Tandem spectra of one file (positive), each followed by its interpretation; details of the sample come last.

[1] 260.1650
strong (>30%): 147.0683 175.0627 260.1641 [C16H22NO2+ precursor]
medium (5-30%): 93.0557 104.0496 [C7H6N+] 146.0589 [C9H8NO+] 148.0768 158.0582 [C10H8NO+] 160.0750 [C10H10NO+] 176.0679 186.0497 188.0701 [C11H10NO2+ loss of C5H12] 189.0744 190.0816 204.1540 258.1480
weak (<5%): 133.0516 204.1001 [C12H14NO2+ loss of C4H8]
Call: Ion C16H22NO2+, likely [M+H]+ of C16H21NO2; structure open. tR 11.2 min.
Chance of each structure for C16H21NO2 [M+H]+: 2-heptyl-3-hydroxy-4(1H)-Quinolone, CCCCCCCc1nc2ccccc2c(O)c1O 0.18; other 0.82

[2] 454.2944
strong (>30%): 282.2775 [C18H36NO+] 313.2733 [C19H37O3+] 314.2759
medium (5-30%): 85.0988 98.9806 100.9863 [C3HO4+] 109.0562 109.0991 123.1209 155.0117 173.0215 175.1384 184.0703 223.9280 239.2395 257.2477 [C16H33O2+] 283.2777 391.4054
Call: Ion formula C21H45NO7P+; adduct and structure open. Likely class: Glycerophospholipids. tR 6.7 min.

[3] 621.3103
strong (>30%): 223.0506 264.2687 271.2079 279.1161 [C22H15+] 397.0601 [C17H19O7P2+] 453.1253 509.1837 [C25H35O7P2+] 510.1881 621.3072 [C33H51O7P2+ precursor]
medium (5-30%): 159.0793 [C11H11O+] 193.0397 215.1442 [C15H19O+] 265.2789 280.1226 297.1263 335.1787 454.1232 619.3698
Call: Ion C33H51O7P2+, likely [M+H]+ of C33H50O7P2; structure open. tR 9.7 min.
Chance of each structure for C33H50O7P2 [M+H]+: CC(C)(C)c1ccc(OP2OCC3(CO2)COP(=O)(Oc2ccc(C(C)(C)C)cc2C(C)(C)C)OC3)c(C(C)(C)C)c1 0.45; other 0.55

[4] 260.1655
strong (>30%): 175.0630 260.1650 [C16H22NO2+ precursor]
medium (5-30%): 80.9457 92.0592 118.0654 [C8H8N+] 120.0724 122.0541 140.0534 146.0590 [C9H8NO+] 147.0675 160.0756 [C10H10NO+] 161.1009 174.1006 176.0622 176.1261 184.0971 188.0710 [C11H10NO2+ loss of C5H12] 202.0908
Call: Ion C16H22NO2+, likely [M+H]+ of C16H21NO2; structure open. Likely class: Quinolines and derivatives. tR 12.2 min.
Chance of each structure for C16H21NO2 [M+H]+: 2-heptyl-3-hydroxy-4(1H)-Quinolone, CCCCCCCc1nc2ccccc2c(O)c1O 0.31; other 0.69

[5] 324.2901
strong (>30%): 264.2689 [C18H34N+ loss of C2H4O2]
medium (5-30%): 87.0537 93.0442 94.0647 [C6H8N+] 109.0976 149.0435 149.1334 [C11H17+] 172.0739 173.0688 175.1436 202.1028 208.1097 223.1552 246.1071 248.2385 [C17H30N+ loss of C3H8O2] 252.2731 265.2744 282.2752
Call: Ion formula C20H38NO2+; adduct and structure open. tR 7.4 min.

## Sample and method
Species named by the depositors: Homo sapiens
Acquired on: maXis
Study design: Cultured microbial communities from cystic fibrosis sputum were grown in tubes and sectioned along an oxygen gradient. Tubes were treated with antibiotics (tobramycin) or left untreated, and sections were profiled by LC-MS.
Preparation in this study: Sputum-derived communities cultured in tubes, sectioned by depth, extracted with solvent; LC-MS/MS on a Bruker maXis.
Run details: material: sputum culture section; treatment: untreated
Study: 3D WinCF Tubes
